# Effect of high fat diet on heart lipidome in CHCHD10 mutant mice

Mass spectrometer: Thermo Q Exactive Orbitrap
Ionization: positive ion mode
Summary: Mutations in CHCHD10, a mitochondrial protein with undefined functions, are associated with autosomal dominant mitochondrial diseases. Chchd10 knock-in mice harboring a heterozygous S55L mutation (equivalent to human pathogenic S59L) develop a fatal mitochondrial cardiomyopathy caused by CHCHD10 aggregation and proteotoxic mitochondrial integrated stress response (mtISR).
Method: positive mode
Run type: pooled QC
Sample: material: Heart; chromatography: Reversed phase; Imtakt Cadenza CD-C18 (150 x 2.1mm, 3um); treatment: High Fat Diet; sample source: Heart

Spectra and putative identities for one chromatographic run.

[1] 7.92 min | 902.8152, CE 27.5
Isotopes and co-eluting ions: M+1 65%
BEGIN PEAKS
mass:57.0704; intensity:5; assignment:C4H9+,
mass:67.0546; intensity:11; assignment:C5H7+,
mass:71.0855; intensity:6; assignment:C5H11+,
mass:81.0698; intensity:8; assignment:C6H9+,
mass:83.0854; intensity:8; assignment:C6H11+,
mass:85.1014; intensity:7; assignment:C6H13+,
mass:87.9881; intensity:4,
mass:95.0854; intensity:11; assignment:C7H11+,
mass:104.1068; intensity:7,
mass:109.1011; intensity:10; assignment:C8H13+,
mass:121.1013; intensity:5; assignment:C9H13+,
mass:123.1169; intensity:7; assignment:C9H15+,
mass:135.1167; intensity:5; assignment:C10H15+,
mass:172.0856; intensity:6,
mass:177.1631; intensity:5; assignment:C13H21+,
mass:184.0731; intensity:30,
mass:247.2418; intensity:5; assignment:C18H31+,
mass:263.2378; intensity:5; assignment:C18H31O+,
mass:265.2519; intensity:22; assignment:C18H33O+,
mass:541.3120; intensity:6,
mass:601.5170; intensity:7; assignment:C39H69O4+,
mass:603.5328; intensity:100; assignment:C39H71O4+,
mass:605.5474; intensity:8; assignment:C39H73O4+,
mass:647.2210; intensity:5
END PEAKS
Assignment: Level 3: TG 54:3 | C57H104O6 | [M+NH4]+.

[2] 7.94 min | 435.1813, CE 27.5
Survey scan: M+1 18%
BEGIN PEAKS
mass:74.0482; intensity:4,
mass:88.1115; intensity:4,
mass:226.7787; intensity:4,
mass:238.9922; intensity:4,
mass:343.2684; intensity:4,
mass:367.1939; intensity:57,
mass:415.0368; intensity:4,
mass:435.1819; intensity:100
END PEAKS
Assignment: No annotation.

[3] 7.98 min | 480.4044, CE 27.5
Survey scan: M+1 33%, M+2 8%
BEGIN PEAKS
mass:57.0702; intensity:1,
mass:60.0810; intensity:19; assignment:C3H10N+,
mass:69.0700; intensity:3,
mass:71.0854; intensity:2,
mass:81.0697; intensity:3,
mass:83.0854; intensity:4,
mass:85.0283; intensity:100; assignment:C4H5O2+,
mass:85.1009; intensity:1,
mass:95.0854; intensity:4,
mass:97.1008; intensity:3,
mass:104.1070; intensity:5; assignment:C5H14NO+,
mass:109.1011; intensity:4; assignment:C8H13+,
mass:111.1163; intensity:1,
mass:123.1167; intensity:2,
mass:135.1167; intensity:1,
mass:137.1322; intensity:1,
mass:144.1014; intensity:5; assignment:C7H14NO2+,
mass:277.2894; intensity:1,
mass:339.2888; intensity:2,
mass:480.4038; intensity:89; assignment:C29H54NO4+ precursor
END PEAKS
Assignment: The ion is C29H54NO4+. Class: Fatty Acyls.

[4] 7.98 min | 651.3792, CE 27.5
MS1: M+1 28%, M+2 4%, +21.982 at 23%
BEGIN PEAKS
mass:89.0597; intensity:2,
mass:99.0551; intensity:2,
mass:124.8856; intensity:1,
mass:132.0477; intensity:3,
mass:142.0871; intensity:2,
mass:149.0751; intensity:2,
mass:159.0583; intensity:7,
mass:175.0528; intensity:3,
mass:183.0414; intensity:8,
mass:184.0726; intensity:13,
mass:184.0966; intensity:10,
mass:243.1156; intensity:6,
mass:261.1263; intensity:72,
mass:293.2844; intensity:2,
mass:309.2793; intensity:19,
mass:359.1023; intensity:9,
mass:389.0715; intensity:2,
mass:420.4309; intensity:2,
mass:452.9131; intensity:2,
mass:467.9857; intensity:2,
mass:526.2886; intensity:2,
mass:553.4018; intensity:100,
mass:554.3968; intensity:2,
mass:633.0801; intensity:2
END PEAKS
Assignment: No confident match or formula.

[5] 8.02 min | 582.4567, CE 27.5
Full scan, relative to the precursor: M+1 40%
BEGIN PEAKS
mass:89.0597; intensity:9; assignment:C4H9O2+,
mass:104.1067; intensity:2,
mass:114.0695; intensity:1,
mass:133.0858; intensity:5; assignment:C6H13O3+,
mass:184.0751; intensity:2,
mass:283.2373; intensity:1,
mass:283.2623; intensity:100; assignment:C18H35O2+,
mass:367.1896; intensity:1
END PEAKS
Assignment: The ion is C30H64NO9+. Class: Fatty Acyls.

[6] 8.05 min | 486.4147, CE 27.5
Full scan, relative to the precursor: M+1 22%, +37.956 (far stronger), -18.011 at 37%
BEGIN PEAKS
mass:60.0811; intensity:6; assignment:C3H10N+,
mass:62.9475; intensity:3,
mass:85.0284; intensity:73; assignment:C4H5O2+,
mass:88.1125; intensity:3; assignment:C5H14N+,
mass:102.1274; intensity:7; assignment:C6H16N+,
mass:145.0496; intensity:17; assignment:C6H9O4+,
mass:178.7804; intensity:4,
mass:443.2514; intensity:6,
mass:486.4149; intensity:100; assignment:C28H56NO5+ precursor
END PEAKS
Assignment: Fragments are those of a acylcarnitine. Mass fits CAR 21:0;O, C28H55NO5, as [M+H]+.

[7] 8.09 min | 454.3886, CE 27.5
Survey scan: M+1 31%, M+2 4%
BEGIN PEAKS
mass:57.0702; intensity:1,
mass:60.0811; intensity:10; assignment:C3H10N+,
mass:69.0699; intensity:1,
mass:73.0284; intensity:2,
mass:83.0855; intensity:2,
mass:85.0284; intensity:100; assignment:C4H5O2+,
mass:97.1012; intensity:2,
mass:121.1009; intensity:1,
mass:135.1166; intensity:1,
mass:144.1017; intensity:3,
mass:275.2736; intensity:2,
mass:293.2830; intensity:8; assignment:C20H37O+,
mass:311.2937; intensity:10; assignment:C20H39O2+,
mass:395.3149; intensity:19; assignment:C24H43O4+ loss of C3H9N,
mass:454.3883; intensity:56; assignment:C27H52NO4+ precursor
END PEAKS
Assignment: Lipid: CAR 20:1 (C27H51NO4, [M+H]+).

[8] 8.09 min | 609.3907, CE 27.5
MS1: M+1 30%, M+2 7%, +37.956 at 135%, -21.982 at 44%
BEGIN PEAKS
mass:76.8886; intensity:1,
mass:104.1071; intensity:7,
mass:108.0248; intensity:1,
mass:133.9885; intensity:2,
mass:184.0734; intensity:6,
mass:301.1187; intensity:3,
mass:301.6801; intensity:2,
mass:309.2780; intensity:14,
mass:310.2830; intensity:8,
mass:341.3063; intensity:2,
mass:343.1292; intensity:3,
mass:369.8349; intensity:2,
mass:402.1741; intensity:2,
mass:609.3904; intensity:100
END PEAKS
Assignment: Unassigned.

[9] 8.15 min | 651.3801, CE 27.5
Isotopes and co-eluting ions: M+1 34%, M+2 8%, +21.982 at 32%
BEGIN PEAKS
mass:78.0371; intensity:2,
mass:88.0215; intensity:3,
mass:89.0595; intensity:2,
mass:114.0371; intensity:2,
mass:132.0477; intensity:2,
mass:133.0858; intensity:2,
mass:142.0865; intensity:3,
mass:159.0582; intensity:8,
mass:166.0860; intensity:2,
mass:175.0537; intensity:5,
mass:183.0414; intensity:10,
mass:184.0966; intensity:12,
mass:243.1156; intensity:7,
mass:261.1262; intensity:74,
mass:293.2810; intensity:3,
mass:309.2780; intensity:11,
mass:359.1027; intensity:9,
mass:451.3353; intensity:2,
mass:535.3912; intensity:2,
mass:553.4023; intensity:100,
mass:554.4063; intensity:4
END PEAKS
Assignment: No confident match or formula.

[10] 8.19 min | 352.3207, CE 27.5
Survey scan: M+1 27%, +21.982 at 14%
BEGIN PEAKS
mass:62.0603; intensity:100; assignment:C2H8NO+,
mass:81.0699; intensity:7; assignment:C6H9+,
mass:85.1011; intensity:2,
mass:95.0853; intensity:4; assignment:C7H11+,
mass:97.1013; intensity:2,
mass:109.1011; intensity:3,
mass:123.1163; intensity:2,
mass:164.9297; intensity:7,
mass:232.0491; intensity:2,
mass:334.3085; intensity:4,
mass:335.2956; intensity:3,
mass:352.3190; intensity:7; assignment:C22H42NO2+ precursor
END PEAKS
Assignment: NAE 20:2, C22H41NO2, [M+H]+; N-acylethanolamine by its class-specific fragments.

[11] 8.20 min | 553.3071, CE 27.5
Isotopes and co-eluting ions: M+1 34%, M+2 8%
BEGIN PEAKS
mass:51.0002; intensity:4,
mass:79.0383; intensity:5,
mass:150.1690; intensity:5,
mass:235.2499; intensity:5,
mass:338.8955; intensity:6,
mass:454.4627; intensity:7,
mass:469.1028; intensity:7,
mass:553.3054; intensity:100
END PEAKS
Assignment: Not annotated.

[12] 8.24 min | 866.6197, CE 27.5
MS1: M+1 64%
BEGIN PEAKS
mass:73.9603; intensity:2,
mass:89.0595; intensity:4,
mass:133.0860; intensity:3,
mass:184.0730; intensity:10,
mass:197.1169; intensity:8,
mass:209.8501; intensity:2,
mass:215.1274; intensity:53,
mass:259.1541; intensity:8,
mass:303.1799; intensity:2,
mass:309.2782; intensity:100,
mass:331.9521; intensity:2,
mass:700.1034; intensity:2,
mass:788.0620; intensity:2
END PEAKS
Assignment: Not annotated.

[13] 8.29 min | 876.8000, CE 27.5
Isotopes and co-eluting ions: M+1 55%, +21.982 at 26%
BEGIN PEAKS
mass:57.0701; intensity:7; assignment:C4H9+,
mass:67.0543; intensity:6; assignment:C5H7+,
mass:69.0700; intensity:7; assignment:C5H9+,
mass:71.0858; intensity:12; assignment:C5H11+,
mass:81.0699; intensity:10; assignment:C6H9+,
mass:83.0853; intensity:8; assignment:C6H11+,
mass:85.1012; intensity:7; assignment:C6H13+,
mass:89.0600; intensity:8,
mass:95.0854; intensity:29; assignment:C7H11+,
mass:97.1012; intensity:9; assignment:C7H13+,
mass:102.0516; intensity:6,
mass:104.1070; intensity:6,
mass:109.1008; intensity:8; assignment:C8H13+,
mass:109.8856; intensity:6,
mass:121.1007; intensity:8; assignment:C9H13+,
mass:135.1168; intensity:7; assignment:C10H15+,
mass:177.1643; intensity:6; assignment:C13H21+,
mass:184.0732; intensity:100,
mass:211.1675; intensity:6,
mass:241.1599; intensity:6,
mass:265.2525; intensity:11; assignment:C18H33O+,
mass:311.6932; intensity:7,
mass:477.2304; intensity:8,
mass:530.9169; intensity:6,
mass:577.5188; intensity:73; assignment:C37H69O4+,
mass:578.5226; intensity:8,
mass:603.5316; intensity:46; assignment:C39H71O4+,
mass:750.3473; intensity:7
END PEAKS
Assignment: Lipid: TG 52:2 (C55H102O6, [M+NH4]+).

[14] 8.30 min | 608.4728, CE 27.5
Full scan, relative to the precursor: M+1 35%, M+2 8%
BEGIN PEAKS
mass:89.0596; intensity:9,
mass:133.0858; intensity:6,
mass:177.1118; intensity:1,
mass:309.2782; intensity:100; assignment:C20H37O2+,
mass:310.2818; intensity:1
END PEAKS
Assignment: C32H66NO9+; most likely C32H62O9 as [M+NH4]+. No structure assigned. Class: Fatty Acyls.
Ranked candidates for C32H62O9 [M+NH4]+: CCCCCCCCC=CCCCCCCCC(=O)OCCOCCOCCOCCOCCOCCOCCO (in silico), p=21%; something else, p=79%

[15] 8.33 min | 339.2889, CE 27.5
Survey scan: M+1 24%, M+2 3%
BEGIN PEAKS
mass:55.0546; intensity:12; assignment:C4H7+,
mass:57.0338; intensity:11; assignment:C3H5O+,
mass:57.0702; intensity:12; assignment:C4H9+,
mass:67.0543; intensity:11; assignment:C5H7+,
mass:69.0701; intensity:29; assignment:C5H9+,
mass:71.0854; intensity:6; assignment:C5H11+,
mass:81.0698; intensity:15; assignment:C6H9+,
mass:83.0854; intensity:27; assignment:C6H11+,
mass:95.0855; intensity:47; assignment:C7H11+,
mass:97.1010; intensity:32; assignment:C7H13+,
mass:107.0858; intensity:9; assignment:C8H11+,
mass:109.1012; intensity:26; assignment:C8H13+,
mass:111.1163; intensity:12; assignment:C8H15+,
mass:121.1010; intensity:29; assignment:C9H13+,
mass:123.1162; intensity:9; assignment:C9H15+,
mass:125.0958; intensity:7; assignment:C8H13O+,
mass:135.1167; intensity:28; assignment:C10H15+,
mass:143.0886; intensity:6,
mass:146.8189; intensity:7,
mass:149.1320; intensity:10; assignment:C11H17+,
mass:162.1760; intensity:6,
mass:225.9746; intensity:7,
mass:322.2499; intensity:8,
mass:339.2878; intensity:100; assignment:C21H39O3+ precursor
END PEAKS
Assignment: C21H39O3+; most likely C21H40O4 as [M+H-H2O]+. No structure assigned. Class: Glycerolipids.

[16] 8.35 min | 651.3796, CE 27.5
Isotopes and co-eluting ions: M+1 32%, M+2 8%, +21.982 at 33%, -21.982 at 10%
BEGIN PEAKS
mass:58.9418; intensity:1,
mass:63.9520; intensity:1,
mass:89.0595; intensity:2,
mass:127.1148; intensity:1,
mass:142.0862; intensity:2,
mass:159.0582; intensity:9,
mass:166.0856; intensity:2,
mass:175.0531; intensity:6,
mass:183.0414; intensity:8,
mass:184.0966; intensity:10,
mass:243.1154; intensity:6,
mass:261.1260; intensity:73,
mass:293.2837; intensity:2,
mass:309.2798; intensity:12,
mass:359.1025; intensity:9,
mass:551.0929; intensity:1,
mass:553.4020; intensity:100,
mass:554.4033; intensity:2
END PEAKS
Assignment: Unassigned.

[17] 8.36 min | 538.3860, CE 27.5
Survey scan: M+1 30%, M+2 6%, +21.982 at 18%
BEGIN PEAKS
mass:60.0810; intensity:2,
mass:86.0963; intensity:7; assignment:C5H12N+,
mass:104.1068; intensity:79; assignment:C5H14NO+,
mass:124.9997; intensity:1,
mass:184.0730; intensity:100,
mass:258.1102; intensity:2,
mass:283.2625; intensity:10; assignment:C18H35O2+,
mass:355.3203; intensity:3,
mass:461.3003; intensity:1,
mass:520.3752; intensity:10; assignment:C27H55NO6P+ loss of H2O,
mass:538.3929; intensity:11
END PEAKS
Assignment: Fragments are those of a lysophosphatidylcholine. Mass fits LPC 19:0, C27H56NO7P, as [M+H]+.

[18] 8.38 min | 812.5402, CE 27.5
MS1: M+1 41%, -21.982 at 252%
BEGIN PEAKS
mass:55.9660; intensity:2,
mass:86.0963; intensity:10; assignment:C5H12N+,
mass:184.0730; intensity:100,
mass:185.0773; intensity:2,
mass:197.0797; intensity:3,
mass:217.0559; intensity:2,
mass:293.0922; intensity:2,
mass:349.2108; intensity:14; assignment:C15H35NaO5P+,
mass:579.5556; intensity:2,
mass:629.4750; intensity:35,
mass:699.0463; intensity:2,
mass:753.4674; intensity:3
END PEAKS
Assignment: The ion is C42H80NNaO10P+. Class: Glycerophospholipids. Another ion of the same compound would help confirm this.

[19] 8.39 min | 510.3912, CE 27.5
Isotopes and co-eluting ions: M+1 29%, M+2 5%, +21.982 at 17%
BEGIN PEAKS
mass:60.0811; intensity:2; assignment:C3H10N+,
mass:75.0440; intensity:1; assignment:C3H7O2+,
mass:86.0963; intensity:5; assignment:C5H12N+,
mass:104.1068; intensity:100; assignment:C5H14NO+,
mass:124.9997; intensity:3; assignment:C2H6O4P+,
mass:167.9795; intensity:4,
mass:184.0730; intensity:12,
mass:449.2401; intensity:7,
mass:510.3932; intensity:13; assignment:C26H57NO6P+ precursor
END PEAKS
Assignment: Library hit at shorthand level: LPC O-18:0 | C26H56NO6P | [M+H]+. Class: ether lysophosphatidylcholine.

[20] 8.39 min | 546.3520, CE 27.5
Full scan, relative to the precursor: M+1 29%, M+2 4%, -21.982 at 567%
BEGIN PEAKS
mass:86.0964; intensity:16; assignment:C5H12N+,
mass:104.1068; intensity:95; assignment:C5H14NO+,
mass:146.9815; intensity:16; assignment:C2H5NaO4P+,
mass:341.3039; intensity:8; assignment:C21H41O3+,
mass:443.2498; intensity:2,
mass:487.2786; intensity:100; assignment:C23H45NaO7P+ loss of C3H9N,
mass:546.3511; intensity:8; assignment:C26H54NNaO7P+ precursor
END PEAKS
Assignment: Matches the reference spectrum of LPC 18:0: C26H54NO7P, ion [M+Na]+. Belongs to lysophosphatidylcholine.

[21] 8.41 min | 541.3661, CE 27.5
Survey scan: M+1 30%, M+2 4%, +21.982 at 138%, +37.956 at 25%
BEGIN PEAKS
mass:57.0701; intensity:2,
mass:67.0543; intensity:3,
mass:69.0699; intensity:2,
mass:72.0443; intensity:2,
mass:81.0698; intensity:9; assignment:C6H9+,
mass:83.0853; intensity:6; assignment:C6H11+,
mass:95.0854; intensity:8; assignment:C7H11+,
mass:97.1011; intensity:7; assignment:C7H13+,
mass:102.0370; intensity:2,
mass:109.1010; intensity:10; assignment:C8H13+,
mass:111.1166; intensity:2,
mass:114.0370; intensity:9; assignment:C5H8NS+,
mass:123.1165; intensity:7; assignment:C9H15+,
mass:132.0476; intensity:10; assignment:C5H10NOS+,
mass:133.1009; intensity:2,
mass:137.1320; intensity:3,
mass:147.1163; intensity:2,
mass:149.0741; intensity:10; assignment:C5H13N2OS+,
mass:184.0962; intensity:3,
mass:235.2413; intensity:2,
mass:243.1159; intensity:3,
mass:245.2261; intensity:5; assignment:C18H29+,
mass:261.1259; intensity:10; assignment:C11H21N2O3S+,
mass:263.2361; intensity:18; assignment:C18H31O+,
mass:292.2625; intensity:8; assignment:C19H34NO+,
mass:334.2731; intensity:100; assignment:C21H36NO2+,
mass:411.3032; intensity:26; assignment:C23H43N2O2S+,
mass:523.3553; intensity:36; assignment:C29H51N2O4S+ loss of H2O
END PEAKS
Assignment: C29H53N2O5S+; most likely C29H52N2O5S as [M+H]+. No structure assigned.

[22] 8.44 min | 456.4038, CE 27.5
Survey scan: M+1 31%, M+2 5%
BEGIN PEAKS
mass:60.0810; intensity:14; assignment:C3H10N+,
mass:71.0855; intensity:2,
mass:85.0283; intensity:100; assignment:C4H5O2+,
mass:95.0855; intensity:1,
mass:97.1010; intensity:1,
mass:109.1009; intensity:1,
mass:144.1016; intensity:3,
mass:295.2984; intensity:2,
mass:397.3303; intensity:9; assignment:C24H45O4+ loss of C3H9N,
mass:456.4036; intensity:66; assignment:C27H54NO4+ precursor
END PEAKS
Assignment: acylcarnitine; CAR 20:0; C27H53NO4; [M+H]+.
